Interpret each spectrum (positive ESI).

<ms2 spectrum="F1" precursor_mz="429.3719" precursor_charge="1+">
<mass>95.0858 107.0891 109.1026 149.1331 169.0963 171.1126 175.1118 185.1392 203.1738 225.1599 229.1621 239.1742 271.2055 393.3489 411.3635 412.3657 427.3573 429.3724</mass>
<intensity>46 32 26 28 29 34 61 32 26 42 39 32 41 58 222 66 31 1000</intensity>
<ann>"C7H11+" "" "C8H13+" "C11H17+" "" "" "C12H15O+" "" "" "" "" "" "C19H27O+" "C29H45+ (loss of 2 H2O)" "C29H47O+ (loss of H2O)" "" "" "C29H49O2+ (precursor)"</ann>
</ms2>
The ion is C29H49O2+. (p = 0.98). tR 8.6 min.

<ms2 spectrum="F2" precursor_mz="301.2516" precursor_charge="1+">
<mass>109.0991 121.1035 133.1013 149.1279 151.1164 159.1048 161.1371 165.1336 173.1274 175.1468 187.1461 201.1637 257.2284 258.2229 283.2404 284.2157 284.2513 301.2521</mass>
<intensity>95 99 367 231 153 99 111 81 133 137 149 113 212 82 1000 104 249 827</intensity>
<ann>"" "" "C10H13+" "" "" "" "" "" "" "C13H19+" "" "C15H21+" "C19H29+ (loss of C2H4O)" "" "C21H31+ (loss of H2O)" "" "" "C21H33O+ (precursor)"</ann>
</ms2>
The ion is C21H33O+. (p = 0.97). tR 5.2 min.
Structure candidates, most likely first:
- CCC1CC2C3CCC(=O)C3(C)CCC2C2(C)CCCC=C12 as [M+H]+: 0.19
- C=CC1CCC2C3CC=C4CC(O)CCC4(C)C3CCC12C as [M+H]+: 0.07
- CCC1CCCC2(C)C1=CCC1C3CCC(=O)C3(C)CCC12 as [M+H]+: 0.07
- CC1(C)CCCC2(C)C1=CCC1C3CCC(=O)C3(C)CCC12 as [M+H]+: 0.05
- 3alpha-hydroxy-5alpha-pregnan-20-one, CC(=O)C1CCC2C3CCC4CC(O)CCC4(C)C3CCC12C as [M+H-H2O]+: 0.04
- none of these: 0.58

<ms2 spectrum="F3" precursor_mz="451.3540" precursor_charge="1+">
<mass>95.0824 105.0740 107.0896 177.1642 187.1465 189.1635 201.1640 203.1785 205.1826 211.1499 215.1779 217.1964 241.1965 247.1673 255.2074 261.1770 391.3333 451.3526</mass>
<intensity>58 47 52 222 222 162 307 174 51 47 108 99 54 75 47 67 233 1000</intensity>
<ann>"" "" "" "C13H21+" "C14H19+" "C14H21+" "C15H21+" "C15H23+" "" "C16H19+" "C16H23+" "C16H25+" "C18H25+" "C16H23O2+" "" "" "C29H43+ (loss of C2H4O2)" "C31H47O2+ (precursor)"</ann>
</ms2>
The ion is C31H47O2+. Class: Prenol lipids. (p = 0.95). tR 8.0 min.
Structure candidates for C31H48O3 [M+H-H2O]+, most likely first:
- methyl betulonate, C=C(C)C1CCC2(C(=O)OC)CCC3(C)C(CCC4C5(C)CCC(=O)C(C)(C)C5CCC43C)C12: 0.13
- COC(=O)C12CCC(C)(C)CC1C1=CCC3C4(C)CC=CC(C)(C)C4CCC3(C)C1(C)CC2O: 0.03
- none of these: 0.84

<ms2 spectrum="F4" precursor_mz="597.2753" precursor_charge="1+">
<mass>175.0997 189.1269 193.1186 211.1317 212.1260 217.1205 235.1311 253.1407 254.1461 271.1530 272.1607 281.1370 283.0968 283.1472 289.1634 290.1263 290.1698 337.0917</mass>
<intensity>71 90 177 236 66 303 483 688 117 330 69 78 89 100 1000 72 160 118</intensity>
<ann>"" "C13H17O+" "" "C12H19O3+" "" "C14H17O2+" "C14H19O3+" "" "" "C14H23O5+" "" "C15H21O5+" "C17H15O4+" "C22H19+" "C14H25O6+" "" "" ""</ann>
</ms2>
Likely formula C26H44O15 ([M+H]+, ion C26H45O15+). (p = 0.90). tR 2.8 min.

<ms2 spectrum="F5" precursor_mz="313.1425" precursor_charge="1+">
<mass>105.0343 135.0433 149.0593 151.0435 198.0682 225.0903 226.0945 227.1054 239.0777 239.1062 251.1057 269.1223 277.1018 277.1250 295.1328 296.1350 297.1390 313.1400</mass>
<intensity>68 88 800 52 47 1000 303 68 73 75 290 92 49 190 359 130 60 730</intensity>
<ann>"C7H5O+" "C8H7O2+" "C9H9O2+" "" "" "C15H13O2+ (loss of C4H8O2)" "" "C15H15O2+ (loss of C4H6O2)" "" "C16H15O2+ (loss of C3H6O2)" "C17H15O2+ (loss of C2H6O2)" "" "" "C19H17O2+ (loss of 2 H2O)" "C19H19O3+ (loss of H2O)" "" "" "C19H21O4+ (precursor)"</ann>
</ms2>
The ion is C19H21O4+. (p = 0.99). tR 2.7 min.
Structure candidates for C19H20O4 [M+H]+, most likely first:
- O=C1CCc2ccc(cc2)Oc2cc(ccc2O)CCC(O)C1: 0.11
- none of these: 0.89

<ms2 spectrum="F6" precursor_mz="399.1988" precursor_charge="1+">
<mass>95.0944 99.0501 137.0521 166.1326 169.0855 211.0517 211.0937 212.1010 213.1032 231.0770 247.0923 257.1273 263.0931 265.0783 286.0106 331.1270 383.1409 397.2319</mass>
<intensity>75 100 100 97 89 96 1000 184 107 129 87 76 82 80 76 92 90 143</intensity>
<ann>"" "" "" "" "" "" "C9H16NaO4+" "" "" "" "" "" "" "" "" "" "" ""</ann>
</ms2>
The ion is C18H32NaO8+. This ion alone may not settle the call. (p = 0.98). tR 3.1 min.

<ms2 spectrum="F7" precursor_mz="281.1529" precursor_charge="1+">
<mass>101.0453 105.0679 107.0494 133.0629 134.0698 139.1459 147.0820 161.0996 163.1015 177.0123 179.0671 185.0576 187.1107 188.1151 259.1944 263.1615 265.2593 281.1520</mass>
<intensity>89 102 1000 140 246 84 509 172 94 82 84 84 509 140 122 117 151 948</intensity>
<ann>"" "" "C7H7O+" "" "" "" "C10H11O+" "" "" "" "" "" "C13H15O+ (loss of C6H6O)" "" "" "" "" "C19H21O2+ (precursor)"</ann>
</ms2>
The ion is C19H21O2+. (p = 0.96). tR 3.1 min.

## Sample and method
Organism: Homo sapiens
Acquired on: maXis
Method: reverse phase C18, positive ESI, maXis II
Material: skin swab
Treatment: decomposition of donor body outdoors
Clinical group: deceased
Extract: 80% methanol
Data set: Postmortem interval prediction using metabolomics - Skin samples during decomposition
